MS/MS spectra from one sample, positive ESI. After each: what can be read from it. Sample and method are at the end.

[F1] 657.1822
123.044 12 C7H7O2+
137.060 100 C8H9O2+
149.060 15 C9H9O2+
163.039 16 C9H7O3+
177.055 92 C10H9O3+
285.076 5 C16H13O5+
297.076 5 C17H13O5+
299.055 18 C16H11O6+
323.055 3
Best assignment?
Composition C32H33O15+; not identified further. Eluted at 3.3 min.

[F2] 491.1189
111.044 4
127.039 5 C6H7O3+
153.018 29 C7H5O4+
163.039 3
173.023 15
175.040 3
191.034 26 C10H7O4+
207.029 10 C10H7O5+
229.050 3
231.066 5 C13H11O4+
253.049 5 C15H9O4+
257.045 4
271.059 6
281.044 4
299.055 100 C16H11O6+
381.082 5 C17H17O10+
Which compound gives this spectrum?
Composition C23H23O12+; not identified further. Eluted at 3.3 min.

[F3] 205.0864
91.055 4 C7H7+
105.070 10 C8H9+
117.070 3 C9H9+
119.085 4 C9H11+
129.070 22 C10H9+
131.086 22 C10H11+
141.070 21 C11H9+
145.065 3 C10H9O+
145.101 3
146.060 4
147.081 12
157.065 24 C11H9O+
159.081 25 C11H11O+
159.117 4
160.052 10 C10H8O2+•
161.060 6 C10H9O2+
169.065 12 C12H9O+
175.076 100 C11H11O2+
177.092 10
178.121 12
187.075 35 C12H11O2+
188.072 4
205.086 72 C12H13O3+ (precursor)
What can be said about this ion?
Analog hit: 1-[3-hydroxy-2-(2-hydroxypropan-2-yl)-2,3-dihydro-1-benzofuran-5-yl]ethanone | CC(=O)c1ccc2c(c1)C(O)C(C(C)(C)O)O2 | [M+H-H2O]+ | delta -14.0157 | -CH2. (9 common, 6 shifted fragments) Ion formula C12H13O3+. The scaffold is a hypothesis. Eluted at 3.4 min.

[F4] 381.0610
147.045 4 C9H7O2+
175.039 4 C10H7O3+
243.029 4 C13H7O5+
279.065 3
291.065 37 C18H11O4+
307.062 6
319.060 100 C19H11O5+
335.056 31 C19H11O6+
336.062 8
337.071 16 C19H13O6+
345.039 4
351.049 4 C19H11O7+
363.050 61 C20H11O7+
381.060 27 C20H13O8+ (precursor)
Best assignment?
Composition C20H13O8+; not identified further. Eluted at 3.4 min.

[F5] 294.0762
238.086 11 C15H12NO2+
248.070 8 C16H10NO2+
266.081 100 C16H12NO3+
294.076 90 C17H12NO4+ (precursor)
What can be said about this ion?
Composition C17H12NO4+; not identified further. Eluted at 3.5 min.

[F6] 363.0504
51.052 3
72.929 3
204.852 4
307.059 15 C18H11O5+
317.044 6
335.056 28 C19H11O6+
345.040 7
363.050 100 C20H11O7+ (precursor)
What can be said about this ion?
Composition C20H11O7+; not identified further. Eluted at 3.5 min.

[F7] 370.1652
65.987 4
91.109 4
110.072 22
135.044 8 C8H7O2+
151.075 7 C9H11O2+
156.077 59
161.060 4 C10H9O2+
179.070 10 C10H11O3+
189.784 4
192.101 5
215.143 9 C15H19O+
220.079 4
237.143 4
290.094 95 C19H14O3+•
291.100 4
306.089 13 C19H14O4+•
311.128 11 C19H19O4+
321.112 32 C20H17O4+
339.123 71 C20H19O5+
352.154 8 C21H22NO4+
370.164 100 C21H24NO5+ (precursor)
Best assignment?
Composition C21H24NO5+; not identified further. Eluted at 3.6 min.

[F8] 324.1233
91.054 1 C7H7+ benzyl/tropylium
119.049 2 C8H7O+
149.060 22 C9H9O2+
174.055 3 C10H8NO2+
176.071 46 C10H10NO2+
324.123 100 C19H18NO4+ (precursor)
Annotation?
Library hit: Stylopine; C19H17NO4; [M+H]+; c1cc2c(c3c1CC1c4cc5c(cc4CCN1C3)OCO5)OCO2. No standard was run, so an isomer is possible. Eluted at 3.6 min.

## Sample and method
Source given for the study: environmental samples
Acquired on: Q Exactive
Preparation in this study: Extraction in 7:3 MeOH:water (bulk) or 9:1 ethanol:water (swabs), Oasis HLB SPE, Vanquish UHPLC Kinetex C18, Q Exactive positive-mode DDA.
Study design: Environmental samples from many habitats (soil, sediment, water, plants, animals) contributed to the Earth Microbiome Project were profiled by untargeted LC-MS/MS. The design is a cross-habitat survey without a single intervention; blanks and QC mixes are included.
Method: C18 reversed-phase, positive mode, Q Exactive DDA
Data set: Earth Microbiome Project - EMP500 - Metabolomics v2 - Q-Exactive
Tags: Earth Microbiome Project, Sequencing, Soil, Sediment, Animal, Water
